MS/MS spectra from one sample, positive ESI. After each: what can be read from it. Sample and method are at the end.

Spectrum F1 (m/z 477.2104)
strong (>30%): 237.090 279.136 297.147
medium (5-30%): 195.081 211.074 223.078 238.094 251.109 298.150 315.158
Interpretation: Fragment formulas: 297.147 C19H21O3+, 279.136 C19H19O2+. Likely formula C25H32O9 ([M+H]+, ion C25H33O9+). It comes off at 3.3 min.

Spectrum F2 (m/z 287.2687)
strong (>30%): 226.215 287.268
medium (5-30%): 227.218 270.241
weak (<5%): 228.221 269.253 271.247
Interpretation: Likely formula C16H34N2O2 ([M+H]+, ion C16H35N2O2+). It comes off at 4.6 min.
Structure candidates for C16H34N2O2 [M+H]+, most likely first: N-[2-(2-hydroxyethylamino)ethyl]dodecanamide, CCCCCCCCCCCC(=O)NCCNCCO: 47%; N-(2-aminoethyl)-N-(2-hydroxyethyl)dodecanamide, CCCCCCCCCCCC(=O)N(CCN)CCO: 5%; other: 48%

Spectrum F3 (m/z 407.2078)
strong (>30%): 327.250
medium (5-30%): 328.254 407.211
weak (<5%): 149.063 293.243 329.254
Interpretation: Likely formula C17H36O7S ([M+Na]+, ion C17H36NaO7S+). It comes off at 5.6 min.
Structure candidates for C17H36O7S [M+Na]+, most likely first: 2-[2-(2-undecoxyethoxy)ethoxy]ethyl hydrogen sulfate, CCCCCCCCCCCOCCOCCOCCOS(=O)(=O)O: 46%; other: 54%

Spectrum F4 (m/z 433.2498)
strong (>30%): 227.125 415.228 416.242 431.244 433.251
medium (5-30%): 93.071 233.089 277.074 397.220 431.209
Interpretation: No annotation. It comes off at 4.3 min.

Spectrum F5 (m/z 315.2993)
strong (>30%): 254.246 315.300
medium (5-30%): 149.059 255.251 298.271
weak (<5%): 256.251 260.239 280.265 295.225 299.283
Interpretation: Likely formula C18H38N2O2 ([M+H]+, ion C18H39N2O2+). It comes off at 5.2 min.
Structure candidates for C18H38N2O2 [M+H]+, most likely first: N-[2-(2-hydroxyethylamino)ethyl]tetradecanamide, CCCCCCCCCCCCCC(=O)NCCNCCO: 30%; N-(2-aminoethyl)-N-(2-hydroxyethyl)tetradecanamide, CCCCCCCCCCCCCC(=O)N(CCN)CCO: 7%; other: 63%

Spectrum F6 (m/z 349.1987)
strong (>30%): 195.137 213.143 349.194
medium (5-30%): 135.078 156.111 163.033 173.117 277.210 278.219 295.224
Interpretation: Unassigned. It comes off at 4.2 min.

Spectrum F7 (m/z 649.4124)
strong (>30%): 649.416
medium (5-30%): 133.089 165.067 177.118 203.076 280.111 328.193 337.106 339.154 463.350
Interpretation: No annotation. It comes off at 6.0 min.

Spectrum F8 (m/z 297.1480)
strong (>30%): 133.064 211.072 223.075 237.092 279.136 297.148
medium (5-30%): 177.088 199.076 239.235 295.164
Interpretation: Ion formula C19H21O3+; adduct and structure open. It comes off at 3.3 min.
Structure candidates for C19H20O3 [M+H]+, most likely first: Cryptotanshinone, CC1COC2=C1C(=O)C(=O)c1c2ccc2c1CCCC2(C)C: 25%; CC1CC2=C(O1)c1ccc3c(c1C(=O)C2=O)CCCC3(C)C: 14%; CC1CC2=C(O1)C(=O)c1c(ccc3c1CCCC3(C)C)C2=O: 14%; Sageone, CC1COC2=C1C(=O)c1ccc3c(c1C2=O)CCCC3(C)C: 6%; acerogenin E, O=C1CCCCc2ccc(O)c(c2)-c2cc(ccc2O)CC1: 3%; other: 38%

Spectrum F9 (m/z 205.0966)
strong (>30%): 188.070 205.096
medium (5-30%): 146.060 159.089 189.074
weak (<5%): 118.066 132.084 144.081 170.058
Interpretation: Peaks explained: 188.070 C11H10NO2+, 146.060 C9H8NO+, 144.081 C10H10N+. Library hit: Tryptophan; C11H12N2O2; [M+H]+; NC(Cc1c[nH]c2ccccc12)C(=O)O. The spectrum does not separate it from O=C(O)CNCc1c[nH]c2ccccc12. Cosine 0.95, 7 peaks. It comes off at 1.4 min.

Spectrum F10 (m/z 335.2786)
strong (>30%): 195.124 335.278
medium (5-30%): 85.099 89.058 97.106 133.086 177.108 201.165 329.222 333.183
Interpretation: Likely formula C18H38O5 ([M+H]+, ion C18H39O5+). It comes off at 6.0 min.
Structure candidates for C18H38O5 [M+H]+, most likely first: 2-[2-[2-(2-decoxyethoxy)ethoxy]ethoxy]ethanol, CCCCCCCCCCOCCOCCOCCOCCO: 46%; 2-[2-[2-[2-(3-methylnonoxy)ethoxy]ethoxy]ethoxy]ethanol, CCCCCCC(C)CCOCCOCCOCCOCCO: 6%; 2-[2-[2-[2-(2-methylnonoxy)ethoxy]ethoxy]ethoxy]ethanol, CCCCCCCC(C)COCCOCCOCCOCCO: 6%; 2-[2-[2-[2-(6-methylnonoxy)ethoxy]ethoxy]ethoxy]ethanol, CCCC(C)CCCCCOCCOCCOCCOCCO: 4%; other: 38%

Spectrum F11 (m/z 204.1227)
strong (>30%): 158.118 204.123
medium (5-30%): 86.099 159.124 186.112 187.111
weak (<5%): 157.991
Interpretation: Ion formula C9H18NO4+; adduct and structure open. It comes off at 2.6 min.

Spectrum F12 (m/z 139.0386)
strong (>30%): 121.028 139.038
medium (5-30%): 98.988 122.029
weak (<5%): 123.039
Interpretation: Ion formula C7H7O3+; adduct and structure open. May be an in-source fragment. It comes off at 3.0 min.

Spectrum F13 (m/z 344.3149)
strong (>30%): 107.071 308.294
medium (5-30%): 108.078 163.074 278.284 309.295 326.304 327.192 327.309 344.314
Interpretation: Peaks explained: 308.294 C20H38NO+, 278.284 C19H36N+, 107.071 C4H11O3+. Likely formula C20H41NO3 ([M+H]+, ion C20H42NO3+). It comes off at 5.5 min.

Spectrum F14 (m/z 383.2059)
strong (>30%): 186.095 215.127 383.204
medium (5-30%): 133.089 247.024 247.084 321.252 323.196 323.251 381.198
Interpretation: Unassigned. It comes off at 3.6 min.

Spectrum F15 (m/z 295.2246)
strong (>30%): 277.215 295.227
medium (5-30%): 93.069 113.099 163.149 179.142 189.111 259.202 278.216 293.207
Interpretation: Assigned ions: 277.215 C18H29O2+, 179.142 C12H19O+, 163.149 C12H19+, 93.069 C7H9+. Ion formula C18H31O3+; adduct and structure open. Likely class: Fatty Acyls. It comes off at 4.2 min.

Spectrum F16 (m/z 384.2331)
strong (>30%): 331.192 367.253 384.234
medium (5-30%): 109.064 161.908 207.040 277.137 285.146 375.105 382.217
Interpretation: Unassigned. It comes off at 3.3 min.

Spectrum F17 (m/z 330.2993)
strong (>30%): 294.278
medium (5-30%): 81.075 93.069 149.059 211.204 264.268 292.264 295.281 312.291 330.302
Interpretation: Ion formula C19H40NO3+; adduct and structure open. It comes off at 5.1 min.

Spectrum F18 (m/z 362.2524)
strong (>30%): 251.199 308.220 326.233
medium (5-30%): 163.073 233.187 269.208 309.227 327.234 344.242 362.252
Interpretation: Peaks explained: 344.242 C18H34NO5+, 326.233 C18H32NO4+, 308.220 C18H30NO3+, 251.199 C16H27O2+. Likely formula C18H35NO6 ([M+H]+, ion C18H36NO6+). It comes off at 3.3 min.
Structure candidates for C18H35NO6 [M+H]+, most likely first: O=C(O)CNC(=O)CCCCCCCC(O)C(O)CCCCCCO (in silico): 17%; other: 83%

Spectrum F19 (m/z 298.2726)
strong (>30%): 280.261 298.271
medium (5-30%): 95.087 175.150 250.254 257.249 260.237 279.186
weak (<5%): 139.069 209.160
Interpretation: Likely formula C18H35NO2 ([M+H]+, ion C18H36NO2+). It comes off at 4.9 min.

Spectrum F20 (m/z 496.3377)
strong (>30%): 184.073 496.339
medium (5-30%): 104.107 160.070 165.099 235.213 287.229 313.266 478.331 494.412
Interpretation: [M+H]+ of LPC 16:0, C24H50NO7P (rule-based lipid annotation). It comes off at 5.9 min.

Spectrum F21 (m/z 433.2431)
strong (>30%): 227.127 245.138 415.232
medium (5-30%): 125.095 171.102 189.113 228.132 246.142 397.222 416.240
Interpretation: Best ion formula, uncertain: C21H37O9+. It comes off at 4.3 min.

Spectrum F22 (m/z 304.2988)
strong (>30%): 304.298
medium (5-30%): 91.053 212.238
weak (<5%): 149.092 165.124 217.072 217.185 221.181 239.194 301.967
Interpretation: Main product ions: 212.238 C14H30N+, 91.053 C7H7+. Ion formula C21H38N+; adduct and structure open. It comes off at 5.9 min.

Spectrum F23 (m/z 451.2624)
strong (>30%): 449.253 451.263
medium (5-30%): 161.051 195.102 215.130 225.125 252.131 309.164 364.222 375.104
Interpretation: No annotation. It comes off at 3.7 min.

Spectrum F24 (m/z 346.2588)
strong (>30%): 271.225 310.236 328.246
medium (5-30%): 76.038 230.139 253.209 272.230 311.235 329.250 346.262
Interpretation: Likely formula C18H35NO5 ([M+H]+, ion C18H36NO5+). It comes off at 4.4 min.
Structure candidates for C18H35NO5 [M+H]+, most likely first: CCCCCCC(O)C(O)CCCCCCCC(=O)NCC(=O)O (in silico): 5%; O=C(O)CNC(=O)CCCCCCCC(O)CCCCCCCO (in silico): 4%; O=C(O)CNC(=O)CCCCCCCCC(O)CCCCCCO (in silico): 4%; other: 87%

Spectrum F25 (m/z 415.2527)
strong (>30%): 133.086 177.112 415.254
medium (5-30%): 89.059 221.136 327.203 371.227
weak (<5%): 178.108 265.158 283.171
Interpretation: Fragments: 371.227 C16H35O9+, 327.203 C14H31O8+, 221.136 C10H21O5+, 177.112 C8H17O4+, 133.086 C6H13O3+, 89.059 C4H9O2+. Ion formula C18H39O10+; adduct and structure open. Likely class: Organooxygen compounds. May be an in-source fragment. It comes off at 2.6 min.

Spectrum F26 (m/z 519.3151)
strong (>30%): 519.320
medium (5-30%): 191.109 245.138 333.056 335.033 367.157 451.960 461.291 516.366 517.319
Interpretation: No annotation. It comes off at 5.0 min.

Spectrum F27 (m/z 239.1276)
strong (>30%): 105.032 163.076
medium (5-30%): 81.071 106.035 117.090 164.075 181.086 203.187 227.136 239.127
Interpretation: Likely formula C13H18O4 ([M+H]+, ion C13H19O4+). Likely class: Benzene and substituted derivatives. It comes off at 4.1 min.
Structure candidates for C13H18O4 [M+H]+, most likely first: 1-(2-hydroxypropoxy)propan-2-yl benzoate, CC(O)COCC(C)OC(=O)c1ccccc1: 30%; 3-(3-hydroxypropoxy)propyl benzoate, O=C(OCCCOCCCO)c1ccccc1: 12%; 2-(2-hydroxypropoxy)propyl benzoate, CC(O)COC(C)COC(=O)c1ccccc1: 6%; 1-(1-hydroxypropan-2-yloxy)propan-2-yl benzoate, CC(CO)OCC(C)OC(=O)c1ccccc1: 6%; 2-(1-hydroxypropan-2-yloxy)propyl benzoate, CC(CO)OC(C)COC(=O)c1ccccc1: 3%; other: 43%

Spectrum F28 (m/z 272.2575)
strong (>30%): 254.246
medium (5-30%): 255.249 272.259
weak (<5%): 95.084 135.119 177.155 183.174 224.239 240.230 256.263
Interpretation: Fragment formulas: 254.246 C16H32NO+, 183.174 C12H23O+. Likely formula C16H33NO2 ([M+H]+, ion C16H34NO2+). It comes off at 5.0 min.

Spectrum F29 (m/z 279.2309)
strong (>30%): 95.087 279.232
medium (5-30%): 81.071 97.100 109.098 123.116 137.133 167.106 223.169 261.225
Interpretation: Ion formula C18H31O2+; adduct and structure open. It comes off at 6.0 min.

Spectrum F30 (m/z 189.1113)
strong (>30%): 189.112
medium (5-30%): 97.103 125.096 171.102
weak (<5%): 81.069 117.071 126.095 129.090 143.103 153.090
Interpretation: The precursor loses H2O (water) to 171.102. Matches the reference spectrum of Azelaic acid. Formula C9H16O4, ion [M+H]+, structure O=C(O)CCCCCCCC(=O)O. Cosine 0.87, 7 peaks. It comes off at 3.1 min.

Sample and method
Sample origin: Homo sapiens
Acquired on: maXis
Preparation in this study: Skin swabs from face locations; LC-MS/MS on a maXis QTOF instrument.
Treatment: Colgate facial cleanser
Time: day 1, 8 hours after first use
Material: facial skin swab
Study: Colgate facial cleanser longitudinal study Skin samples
